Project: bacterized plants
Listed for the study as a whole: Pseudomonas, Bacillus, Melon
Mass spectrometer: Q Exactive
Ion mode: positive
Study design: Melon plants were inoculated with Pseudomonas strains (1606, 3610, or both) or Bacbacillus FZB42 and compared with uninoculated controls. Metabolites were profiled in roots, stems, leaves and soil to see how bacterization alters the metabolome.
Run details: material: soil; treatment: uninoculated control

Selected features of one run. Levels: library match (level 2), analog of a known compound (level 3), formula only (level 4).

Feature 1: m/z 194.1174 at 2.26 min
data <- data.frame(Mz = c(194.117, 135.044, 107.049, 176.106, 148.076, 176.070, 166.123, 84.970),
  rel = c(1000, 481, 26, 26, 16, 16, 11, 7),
  ion = c("precursor", "C8H7O2+ (loss of C3H9N)", "C7H7O+ (loss of C4H9NO)", "C11H14NO+ (loss of H2O)", NA, NA, NA, NA))
-> Composition C11H16NO2+; not identified further. Confidence 1.00.

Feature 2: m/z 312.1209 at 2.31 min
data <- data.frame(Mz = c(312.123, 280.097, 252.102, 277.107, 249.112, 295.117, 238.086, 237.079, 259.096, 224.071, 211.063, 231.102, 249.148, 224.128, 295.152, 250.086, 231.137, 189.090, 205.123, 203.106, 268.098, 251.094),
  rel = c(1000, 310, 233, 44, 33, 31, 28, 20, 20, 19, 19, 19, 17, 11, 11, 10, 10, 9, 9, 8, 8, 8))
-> Unknown.

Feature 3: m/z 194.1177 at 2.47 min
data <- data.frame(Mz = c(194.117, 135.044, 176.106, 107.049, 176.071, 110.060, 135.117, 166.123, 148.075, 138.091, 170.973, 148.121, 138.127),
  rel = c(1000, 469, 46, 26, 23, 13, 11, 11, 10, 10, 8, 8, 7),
  ion = c("precursor", "C8H7O2+ (loss of C3H9N)", "C11H14NO+ (loss of H2O)", "C7H7O+ (loss of C4H9NO)", NA, NA, NA, NA, NA, NA, NA, NA, NA))
-> Composition C11H16NO2+; not identified further. Confidence 1.00.

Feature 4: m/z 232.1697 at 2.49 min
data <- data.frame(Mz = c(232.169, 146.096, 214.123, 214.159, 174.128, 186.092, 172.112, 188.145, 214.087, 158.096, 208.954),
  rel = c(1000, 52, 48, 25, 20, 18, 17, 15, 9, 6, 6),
  ion = c("precursor", "C10H12N+ (loss of C5H10O)", NA, "C15H20N+ (loss of H2O)", "C12H16N+ (loss of C3H6O)", NA, "C12H14N+ (loss of C3H8O)", "C13H18N+ (loss of C2H4O)", NA, "C11H12N+ (loss of C4H10O)", NA))
-> Composition C15H22NO+; not identified further. Confidence 0.99.

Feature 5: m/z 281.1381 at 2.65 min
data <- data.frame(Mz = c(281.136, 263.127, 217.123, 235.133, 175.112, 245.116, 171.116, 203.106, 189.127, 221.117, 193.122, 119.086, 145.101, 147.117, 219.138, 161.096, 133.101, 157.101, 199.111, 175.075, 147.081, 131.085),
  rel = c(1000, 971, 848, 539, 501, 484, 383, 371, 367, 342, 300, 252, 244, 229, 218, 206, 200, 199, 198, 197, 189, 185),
  ion = c("precursor", "C15H19O4+ (loss of H2O)", "C14H17O2+ (loss of CH2O2 + H2O)", "C14H19O3+ (loss of CH2O2)", "C12H15O+ (loss of C3H6O4)", "C15H17O3+ (loss of 2 H2O)", "C13H15+ (loss of C2H6O5)", "C13H15O2+ (loss of C2H6O3)", "C13H17O+ (loss of C2H4O4)", "C13H17O3+ (loss of C2H4O2)", "C12H17O2+ (loss of C3H4O3)", "C9H11+ (loss of C6H10O5)", "C11H13+ (loss of C4H8O5)", "C11H15+ (loss of C4H6O5)", "C14H19O2+ (loss of CH2O3)", "C11H13O+ (loss of C4H8O4)", "C10H13+ (loss of C5H8O5)", "C12H13+ (loss of C3H8O5)", "C14H15O+ (loss of CH6O4)", "C11H11O2+ (loss of C4H10O3)", "C10H11O+ (loss of C5H10O4)", "C10H11+ (loss of C5H10O5)"))
-> C15H21O5+; most likely C15H20O5 as [M+H]+. No structure assigned. Confidence 0.91.

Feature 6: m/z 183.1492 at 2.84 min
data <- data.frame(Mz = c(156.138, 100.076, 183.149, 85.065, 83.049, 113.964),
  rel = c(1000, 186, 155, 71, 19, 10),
  ion = c("C9H18NO+ (loss of HCN)", "C5H10NO+ (loss of C5H9N)", "precursor", "C5H9O+ (loss of C5H10N2)", NA, NA))
-> C10H19N2O+; most likely C10H18N2O as [M+H]+. No structure assigned. Confidence 0.99.

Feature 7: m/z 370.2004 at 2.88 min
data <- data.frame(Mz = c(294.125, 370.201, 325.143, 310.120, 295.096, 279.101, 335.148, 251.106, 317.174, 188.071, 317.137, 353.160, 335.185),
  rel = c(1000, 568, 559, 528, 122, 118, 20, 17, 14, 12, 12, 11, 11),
  ion = c("C19H18O3+•", "precursor", "C20H21O4+ (loss of C2H7N)", "C19H18O4+•", NA, NA, NA, NA, NA, NA, NA, NA, NA))
-> C22H28NO4+; most likely C22H28NO4 as [M]+. No structure assigned. Confidence 0.76.
Candidates, with the chance of each: COc1cc2ccc3c(CCN(C)C)cc(OC)c(OC)c3c2cc1OC as [M+H]+ 18%; N-Methylglaucine, COc1cc2c(cc1OC)-c1c(OC)c(OC)cc3c1C(C2)[N+](C)(C)CC3 as [M]+ 16%; O,O'-Dimethylmagnoflorine, COc1ccc2c(c1OC)-c1c(OC)c(OC)cc3c1C(C2)[N+](C)(C)CC3 as [M]+ 13%; none of these 53%

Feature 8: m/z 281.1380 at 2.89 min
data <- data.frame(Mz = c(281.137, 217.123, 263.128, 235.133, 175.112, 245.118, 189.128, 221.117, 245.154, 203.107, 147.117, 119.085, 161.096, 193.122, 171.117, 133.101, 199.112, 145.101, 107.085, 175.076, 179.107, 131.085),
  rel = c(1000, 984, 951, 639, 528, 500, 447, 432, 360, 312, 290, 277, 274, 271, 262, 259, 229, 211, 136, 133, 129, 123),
  ion = c("precursor", "C14H17O2+ (loss of CH2O2 + H2O)", "C15H19O4+ (loss of H2O)", "C14H19O3+ (loss of CH2O2)", "C12H15O+ (loss of C3H6O4)", "C15H17O3+ (loss of 2 H2O)", "C13H17O+ (loss of C2H4O4)", "C13H17O3+ (loss of C2H4O2)", NA, "C13H15O2+ (loss of C2H6O3)", "C11H15+ (loss of C4H6O5)", "C9H11+ (loss of C6H10O5)", "C11H13O+ (loss of C4H8O4)", "C12H17O2+ (loss of C3H4O3)", "C13H15+ (loss of C2H6O5)", "C10H13+ (loss of C5H8O5)", "C14H15O+ (loss of CH6O4)", "C11H13+ (loss of C4H8O5)", "C8H11+ (loss of C7H10O5)", "C11H11O2+ (loss of C4H10O3)", "C11H15O2+ (loss of C4H6O3)", "C10H11+ (loss of C5H10O5)"))
-> C15H21O5+; most likely C15H20O5 as [M+H]+. No structure assigned. Confidence 0.92.

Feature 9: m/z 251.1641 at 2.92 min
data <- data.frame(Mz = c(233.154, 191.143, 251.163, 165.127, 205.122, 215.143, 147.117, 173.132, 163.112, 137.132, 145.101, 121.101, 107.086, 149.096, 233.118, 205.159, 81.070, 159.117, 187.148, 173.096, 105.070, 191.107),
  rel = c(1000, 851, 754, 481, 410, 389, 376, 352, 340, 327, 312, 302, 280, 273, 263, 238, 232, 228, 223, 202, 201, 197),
  ion = c("C15H21O2+ (loss of H2O)", "C13H19O+ (loss of C2H4O2)", "precursor", "C11H17O+ (loss of C4H6O2)", "C13H17O2+ (loss of C2H6O)", "C15H19O+ (loss of 2 H2O)", "C11H15+ (loss of C4H8O3)", "C13H17+ (loss of C2H6O3)", "C11H15O+ (loss of C4H8O2)", "C10H17+ (loss of C5H6O3)", "C11H13+ (loss of C4H10O3)", "C9H13+ (loss of C6H10O3)", "C8H11+ (loss of C7H12O3)", "C10H13O+ (loss of C5H10O2)", NA, "C14H21O+ (loss of CH2O2)", "C6H9+ (loss of C9H14O3)", "C12H15+ (loss of C3H8O3)", "C14H19+ (loss of CH2O2 + H2O)", "C12H13O+ (loss of C3H10O2)", "C8H9+ (loss of C7H14O3)", "C12H15O2+ (loss of C3H8O)"))
-> C15H23O3+; most likely C15H22O3 as [M+H]+. No structure assigned. Confidence 0.88.

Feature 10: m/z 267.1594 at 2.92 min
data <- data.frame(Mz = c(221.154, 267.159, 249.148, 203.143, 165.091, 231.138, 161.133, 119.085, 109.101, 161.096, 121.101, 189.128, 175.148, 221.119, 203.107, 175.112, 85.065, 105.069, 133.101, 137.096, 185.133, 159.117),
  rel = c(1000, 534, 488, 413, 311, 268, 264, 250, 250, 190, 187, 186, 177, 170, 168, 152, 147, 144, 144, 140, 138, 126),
  ion = c("C14H21O2+ (loss of CH2O2)", "precursor", "C15H21O3+ (loss of H2O)", "C14H19O+ (loss of CH2O2 + H2O)", "C10H13O2+ (loss of C5H10O2)", "C15H19O2+ (loss of 2 H2O)", "C12H17+ (loss of C3H6O4)", "C9H11+ (loss of C6H12O4)", "C8H13+ (loss of C7H10O4)", "C11H13O+ (loss of C4H10O3)", "C9H13+ (loss of C6H10O4)", "C13H17O+ (loss of C2H6O3)", "C13H19+ (loss of C2H4O4)", NA, "C13H15O2+ (loss of C2H8O2)", "C12H15O+ (loss of C3H8O3)", "C5H9O+ (loss of C10H14O3)", "C8H9+ (loss of C7H14O4)", "C10H13+ (loss of C5H10O4)", "C9H13O+ (loss of C6H10O3)", "C14H17+ (loss of CH6O4)", "C12H15+ (loss of C3H8O4)"))
-> Composition C15H23O4+; not identified further. Confidence 1.00.

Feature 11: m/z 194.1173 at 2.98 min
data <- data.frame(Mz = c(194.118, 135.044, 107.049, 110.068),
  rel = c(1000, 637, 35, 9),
  ion = c("precursor", "C8H7O2+ (loss of C3H9N)", "C7H7O+ (loss of C4H9NO)", NA))
-> Composition C11H16NO2+; not identified further. Confidence 0.98.

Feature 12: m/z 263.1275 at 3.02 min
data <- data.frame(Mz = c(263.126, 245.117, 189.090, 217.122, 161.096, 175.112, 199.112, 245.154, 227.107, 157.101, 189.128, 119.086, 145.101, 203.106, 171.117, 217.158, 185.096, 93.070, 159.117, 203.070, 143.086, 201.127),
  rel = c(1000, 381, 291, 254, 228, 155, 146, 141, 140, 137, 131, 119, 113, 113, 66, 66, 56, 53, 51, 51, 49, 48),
  ion = c("precursor", "C15H17O3+ (loss of H2O)", "C12H13O2+ (loss of C3H6O2)", "C14H17O2+ (loss of CH2O2)", "C11H13O+ (loss of C4H6O3)", "C12H15O+ (loss of C3H4O3)", "C14H15O+ (loss of CH2O2 + H2O)", NA, "C15H15O2+ (loss of 2 H2O)", "C12H13+ (loss of C3H6O4)", "C13H17O+ (loss of C2H2O3)", "C9H11+ (loss of C6H8O4)", "C11H13+ (loss of C4H6O4)", "C13H15O2+ (loss of C2H4O2)", "C13H15+ (loss of C2H4O4)", NA, "C13H13O+ (loss of C2H6O3)", "C7H9+ (loss of C8H10O4)", "C12H15+ (loss of C3H4O4)", "C12H11O3+ (loss of C3H8O)", "C11H11+ (loss of C4H8O4)", "C14H17O+ (loss of CH2O3)"))
-> Composition C15H19O4+; not identified further. Confidence 1.00.

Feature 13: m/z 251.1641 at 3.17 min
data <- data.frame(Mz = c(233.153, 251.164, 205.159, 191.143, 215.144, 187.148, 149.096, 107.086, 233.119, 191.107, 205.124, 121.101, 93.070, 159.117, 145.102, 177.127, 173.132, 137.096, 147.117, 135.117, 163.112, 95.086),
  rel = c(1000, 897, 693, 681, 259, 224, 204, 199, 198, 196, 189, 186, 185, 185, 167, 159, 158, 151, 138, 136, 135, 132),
  ion = c("C15H21O2+ (loss of H2O)", "precursor", "C14H21O+ (loss of CH2O2)", "C13H19O+ (loss of C2H4O2)", "C15H19O+ (loss of 2 H2O)", "C14H19+ (loss of CH2O2 + H2O)", "C10H13O+ (loss of C5H10O2)", "C8H11+ (loss of C7H12O3)", NA, "C12H15O2+ (loss of C3H8O)", "C13H17O2+ (loss of C2H6O)", "C9H13+ (loss of C6H10O3)", "C7H9+ (loss of C8H14O3)", "C12H15+ (loss of C3H8O3)", "C11H13+ (loss of C4H10O3)", "C12H17O+ (loss of C3H6O2)", "C13H17+ (loss of C2H6O3)", "C9H13O+ (loss of C6H10O2)", "C11H15+ (loss of C4H8O3)", "C10H15+ (loss of C5H8O3)", "C11H15O+ (loss of C4H8O2)", "C7H11+ (loss of C8H12O3)"))
-> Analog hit: a known compound | CC(C(=O)O)=C1CCC2(C)CCC(=O)C(C)C2C1=O | [M+H]+ | delta -13.9793 | +H2 -O. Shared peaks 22, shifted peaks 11. That gives C15H22O3 ([M+H]+). Reads as a carbonyl reduced to CH2. The link is tentative.

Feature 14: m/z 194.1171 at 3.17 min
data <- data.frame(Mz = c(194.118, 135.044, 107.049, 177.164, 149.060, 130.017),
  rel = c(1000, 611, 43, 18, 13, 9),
  ion = c("precursor", "C8H7O2+ (loss of C3H9N)", "C7H7O+ (loss of C4H9NO)", NA, NA, NA))
-> Composition C11H16NO2+; not identified further. Confidence 0.99.

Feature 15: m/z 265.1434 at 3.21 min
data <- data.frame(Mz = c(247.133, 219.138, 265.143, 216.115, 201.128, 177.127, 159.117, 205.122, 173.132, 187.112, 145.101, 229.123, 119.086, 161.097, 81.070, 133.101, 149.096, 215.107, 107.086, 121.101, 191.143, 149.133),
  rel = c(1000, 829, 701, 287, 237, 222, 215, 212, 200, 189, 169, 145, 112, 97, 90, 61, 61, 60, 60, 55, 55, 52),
  ion = c("C15H19O3+ (loss of H2O)", "C14H19O2+ (loss of CH2O2)", "precursor", NA, "C14H17O+ (loss of CH2O2 + H2O)", "C12H17O+ (loss of C3H4O3)", "C12H15+ (loss of C3H6O4)", "C13H17O2+ (loss of C2H4O2)", "C13H17+ (loss of C2H4O4)", NA, "C11H13+ (loss of C4H8O4)", "C15H17O2+ (loss of 2 H2O)", "C9H11+ (loss of C6H10O4)", "C11H13O+ (loss of C4H8O3)", "C6H9+ (loss of C9H12O4)", "C10H13+ (loss of C5H8O4)", "C10H13O+ (loss of C5H8O3)", NA, "C8H11+ (loss of C7H10O4)", "C9H13+ (loss of C6H8O4)", "C13H19O+ (loss of C2H2O3)", "C11H17+ (loss of C4H4O4)"))
-> [M+H]+ of C15H20O4; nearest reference CC(C(=O)O)=C1CCC2(C)CCC(=O)C(C)C2C1=O, or a close isomer.

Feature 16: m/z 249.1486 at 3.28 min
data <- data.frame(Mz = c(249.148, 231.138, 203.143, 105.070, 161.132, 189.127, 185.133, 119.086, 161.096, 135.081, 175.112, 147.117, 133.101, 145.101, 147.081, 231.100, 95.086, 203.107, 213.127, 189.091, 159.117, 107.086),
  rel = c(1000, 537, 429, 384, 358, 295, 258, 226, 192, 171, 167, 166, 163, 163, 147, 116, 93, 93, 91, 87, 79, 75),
  ion = c("precursor", "C15H19O2+ (loss of H2O)", "C14H19O+ (loss of CH2O2)", "C8H9+ (loss of C7H12O3)", "C12H17+ (loss of C3H4O3)", "C13H17O+ (loss of C2H4O2)", "C14H17+ (loss of CH2O2 + H2O)", "C9H11+ (loss of C6H10O3)", "C11H13O+ (loss of C4H8O2)", "C9H11O+ (loss of C6H10O2)", "C12H15O+ (loss of C3H6O2)", "C11H15+ (loss of C4H6O3)", "C10H13+ (loss of C5H8O3)", "C11H13+ (loss of C4H8O3)", "C10H11O+ (loss of C5H10O2)", NA, "C7H11+ (loss of C8H10O3)", "C13H15O2+ (loss of C2H6O)", "C15H17O+ (loss of 2 H2O)", "C12H13O2+ (loss of C3H8O)", "C12H15+ (loss of C3H6O3)", "C8H11+ (loss of C7H10O3)"))
-> C15H21O3+; most likely C15H20O3 as [M+H]+. No structure assigned. Confidence 0.92.

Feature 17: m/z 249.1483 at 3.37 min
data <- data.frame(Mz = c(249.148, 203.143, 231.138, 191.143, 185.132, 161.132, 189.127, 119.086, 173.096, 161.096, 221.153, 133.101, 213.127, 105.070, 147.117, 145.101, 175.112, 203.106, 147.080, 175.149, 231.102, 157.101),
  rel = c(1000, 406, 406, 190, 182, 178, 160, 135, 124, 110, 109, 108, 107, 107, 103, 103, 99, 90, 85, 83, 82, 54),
  ion = c("precursor", "C14H19O+ (loss of CH2O2)", "C15H19O2+ (loss of H2O)", "C13H19O+ (loss of C2H2O2)", "C14H17+ (loss of CH2O2 + H2O)", "C12H17+ (loss of C3H4O3)", "C13H17O+ (loss of C2H4O2)", "C9H11+ (loss of C6H10O3)", "C12H13O+ (loss of C3H8O2)", "C11H13O+ (loss of C4H8O2)", "C14H21O2+ (loss of CO)", "C10H13+ (loss of C5H8O3)", "C15H17O+ (loss of 2 H2O)", "C8H9+ (loss of C7H12O3)", "C11H15+ (loss of C4H6O3)", "C11H13+ (loss of C4H8O3)", "C12H15O+ (loss of C3H6O2)", "C13H15O2+ (loss of C2H6O)", "C10H11O+ (loss of C5H10O2)", "C13H19+ (loss of C2H2O3)", NA, "C12H13+ (loss of C3H8O3)"))
-> C15H21O3+; most likely C15H20O3 as [M+H]+. No structure assigned. Confidence 0.80.

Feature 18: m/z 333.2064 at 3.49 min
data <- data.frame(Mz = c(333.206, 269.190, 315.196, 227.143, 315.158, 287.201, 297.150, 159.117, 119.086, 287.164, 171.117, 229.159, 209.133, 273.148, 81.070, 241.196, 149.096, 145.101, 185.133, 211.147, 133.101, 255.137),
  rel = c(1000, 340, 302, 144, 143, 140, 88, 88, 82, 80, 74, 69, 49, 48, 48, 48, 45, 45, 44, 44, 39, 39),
  ion = c("precursor", "C19H25O+ (loss of CH2O2 + H2O)", "C20H27O3+ (loss of H2O)", "C16H19O+ (loss of C4H10O3)", NA, "C19H27O2+ (loss of CH2O2)", NA, "C12H15+ (loss of C8H14O4)", "C9H11+", "C18H23O3+ (loss of C2H6O)", "C13H15+ (loss of C7H14O4)", "C16H21O+ (loss of C4H8O3)", NA, "C17H21O3+ (loss of C3H8O)", "C6H9+", "C18H25+ (loss of C2H4O4)", "C10H13O+ (loss of C10H16O3)", "C11H13+ (loss of C9H16O4)", "C14H17+ (loss of C6H12O4)", "C16H19+ (loss of C4H10O4)", "C10H13+", "C17H19O2+ (loss of C3H10O2)"))
-> Composition C20H29O4+; not identified further. Confidence 1.00.

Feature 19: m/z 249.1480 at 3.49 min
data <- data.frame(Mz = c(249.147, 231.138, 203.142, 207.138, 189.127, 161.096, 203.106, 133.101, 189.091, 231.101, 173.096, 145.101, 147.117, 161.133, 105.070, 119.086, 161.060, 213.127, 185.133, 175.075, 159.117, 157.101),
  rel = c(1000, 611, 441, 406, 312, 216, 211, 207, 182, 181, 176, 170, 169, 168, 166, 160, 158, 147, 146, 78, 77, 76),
  ion = c("precursor", "C15H19O2+ (loss of H2O)", "C14H19O+ (loss of CH2O2)", "C13H19O2+ (loss of C2H2O)", "C13H17O+ (loss of C2H4O2)", "C11H13O+ (loss of C4H8O2)", "C13H15O2+ (loss of C2H6O)", "C10H13+ (loss of C5H8O3)", "C12H13O2+ (loss of C3H8O)", NA, "C12H13O+ (loss of C3H8O2)", "C11H13+ (loss of C4H8O3)", "C11H15+ (loss of C4H6O3)", "C12H17+ (loss of C3H4O3)", "C8H9+ (loss of C7H12O3)", "C9H11+ (loss of C6H10O3)", "C10H9O2+ (loss of C5H12O)", "C15H17O+ (loss of 2 H2O)", "C14H17+ (loss of CH2O2 + H2O)", "C11H11O2+ (loss of C4H10O)", "C12H15+ (loss of C3H6O3)", "C12H13+ (loss of C3H8O3)"))
-> C15H21O3+; most likely C15H20O3 as [M+H]+. No structure assigned. Confidence 0.79.

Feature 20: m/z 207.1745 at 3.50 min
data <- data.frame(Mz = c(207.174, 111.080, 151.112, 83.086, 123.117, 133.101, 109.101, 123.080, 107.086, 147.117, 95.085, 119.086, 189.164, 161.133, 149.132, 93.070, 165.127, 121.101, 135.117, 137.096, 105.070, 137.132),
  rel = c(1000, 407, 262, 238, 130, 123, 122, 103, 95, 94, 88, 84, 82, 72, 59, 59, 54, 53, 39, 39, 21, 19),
  ion = c("precursor", "C7H11O+ (loss of C7H12)", "C10H15O+ (loss of C4H8)", "C6H11+ (loss of C8H12O)", "C9H15+ (loss of C5H8O)", "C10H13+ (loss of C4H10O)", "C8H13+ (loss of C6H10O)", "C8H11O+ (loss of C6H12)", "C8H11+ (loss of C6H12O)", "C11H15+ (loss of C3H8O)", "C7H11+ (loss of C7H12O)", "C9H11+ (loss of C5H12O)", "C14H21+ (loss of H2O)", "C12H17+ (loss of C2H6O)", "C11H17+ (loss of C3H6O)", "C7H9+ (loss of C7H14O)", "C11H17O+ (loss of C3H6)", "C9H13+ (loss of C5H10O)", "C10H15+ (loss of C4H8O)", "C9H13O+ (loss of C5H10)", "C8H9+ (loss of C6H14O)", "C10H17+ (loss of C4H6O)"))
-> Composition C14H23O+; not identified further. Confidence 1.00.
Candidates for C14H22O [M+H]+, with the chance of each: CC(=O)C(C)=CC1C(C)=CCCC1(C)C 8%; alpha-Irone, CC(=O)C=CC1C(C)=CCC(C)C1(C)C 5%; none of these 87%

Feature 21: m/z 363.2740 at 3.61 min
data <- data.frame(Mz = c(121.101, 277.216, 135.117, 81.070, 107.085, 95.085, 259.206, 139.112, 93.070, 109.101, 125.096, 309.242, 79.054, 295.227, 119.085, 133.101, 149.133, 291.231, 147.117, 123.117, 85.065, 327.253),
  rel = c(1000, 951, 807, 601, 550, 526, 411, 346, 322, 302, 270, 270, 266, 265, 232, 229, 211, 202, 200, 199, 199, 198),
  ion = c("C9H13+", "C18H29O2+ (loss of CH10O4)", "C10H15+", "C6H9+", "C8H11+", "C7H11+", "C18H27O+ (loss of CH12O5)", "C9H15O+", "C7H9+", "C8H13+", "C8H13O+", "C19H33O3+ (loss of 3 H2O)", "C6H7+", "C18H31O3+ (loss of CH8O3)", "C9H11+", "C10H13+", "C11H17+", "C19H31O2+ (loss of H8O4)", "C11H15+", "C9H15+", "C5H9O+", "C19H35O4+ (loss of 2 H2O)"))
-> C19H39O6+; most likely C19H38O6 as [M+H]+. No structure assigned. Confidence 0.95.

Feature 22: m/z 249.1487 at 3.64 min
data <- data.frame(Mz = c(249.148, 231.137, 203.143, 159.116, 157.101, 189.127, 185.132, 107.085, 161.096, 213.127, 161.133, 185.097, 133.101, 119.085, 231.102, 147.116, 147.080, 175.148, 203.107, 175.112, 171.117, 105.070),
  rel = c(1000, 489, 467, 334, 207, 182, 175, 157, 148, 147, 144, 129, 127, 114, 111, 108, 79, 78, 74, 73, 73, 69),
  ion = c("precursor", "C15H19O2+ (loss of H2O)", "C14H19O+ (loss of CH2O2)", "C12H15+ (loss of C3H6O3)", "C12H13+ (loss of C3H8O3)", "C13H17O+ (loss of C2H4O2)", "C14H17+ (loss of CH2O2 + H2O)", "C8H11+ (loss of C7H10O3)", "C11H13O+ (loss of C4H8O2)", "C15H17O+ (loss of 2 H2O)", "C12H17+ (loss of C3H4O3)", "C13H13O+ (loss of C2H8O2)", "C10H13+ (loss of C5H8O3)", "C9H11+ (loss of C6H10O3)", NA, NA, "C10H11O+ (loss of C5H10O2)", "C13H19+ (loss of C2H2O3)", "C13H15O2+ (loss of C2H6O)", "C12H15O+ (loss of C3H6O2)", "C13H15+ (loss of C2H6O3)", "C8H9+ (loss of C7H12O3)"))
-> Composition C15H21O3+; not identified further. Confidence 1.00.

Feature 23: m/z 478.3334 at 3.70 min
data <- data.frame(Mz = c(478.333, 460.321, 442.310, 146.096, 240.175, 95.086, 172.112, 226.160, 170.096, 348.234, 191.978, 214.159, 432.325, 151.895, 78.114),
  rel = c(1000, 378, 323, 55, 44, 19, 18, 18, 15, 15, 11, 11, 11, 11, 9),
  ion = c("precursor", "C31H42NO2+ (loss of H2O)", "C31H40NO+ (loss of 2 H2O)", "C10H12N+", "C17H22N+", "C7H11+", "C12H14N+", "C16H20N+", "C12H12N+", NA, NA, NA, NA, NA, NA))
-> Formula only (level 4): ion C31H44NO3+; adduct uncertain.

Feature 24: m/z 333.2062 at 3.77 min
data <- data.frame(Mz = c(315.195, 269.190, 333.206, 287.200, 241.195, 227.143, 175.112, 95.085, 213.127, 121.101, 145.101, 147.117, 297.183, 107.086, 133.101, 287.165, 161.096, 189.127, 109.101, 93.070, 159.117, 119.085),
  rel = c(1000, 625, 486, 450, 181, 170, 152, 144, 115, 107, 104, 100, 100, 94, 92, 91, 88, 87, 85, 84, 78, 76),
  ion = c("C20H27O3+ (loss of H2O)", "C19H25O+ (loss of CH2O2 + H2O)", "precursor", "C19H27O2+ (loss of CH2O2)", "C18H25+ (loss of C2H4O4)", "C16H19O+ (loss of C4H10O3)", "C12H15O+ (loss of C8H14O3)", "C7H11+", "C15H17O+ (loss of C5H12O3)", "C9H13+", "C11H13+ (loss of C9H16O4)", "C11H15+ (loss of C9H14O4)", "C20H25O2+ (loss of 2 H2O)", "C8H11+", "C10H13+", "C18H23O3+ (loss of C2H6O)", "C11H13O+ (loss of C9H16O3)", "C13H17O+ (loss of C7H12O3)", "C8H13+", "C7H9+", "C12H15+ (loss of C8H14O4)", "C9H11+"))
-> C20H29O4+; most likely C20H28O4 as [M+H]+. No structure assigned. Confidence 0.91.

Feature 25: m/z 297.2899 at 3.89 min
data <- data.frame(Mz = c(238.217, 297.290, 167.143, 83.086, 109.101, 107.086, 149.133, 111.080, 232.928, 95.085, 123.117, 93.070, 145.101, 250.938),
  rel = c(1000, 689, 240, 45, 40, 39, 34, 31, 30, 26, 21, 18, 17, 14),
  ion = c("C15H28NO+ (loss of C3H9N)", "precursor", "C11H19O+ (loss of C7H18N2)", "C6H11+", "C8H13+ (loss of C10H24N2O)", NA, NA, NA, NA, NA, NA, NA, NA, NA))
-> Composition C18H37N2O+; not identified further. Confidence 1.00.
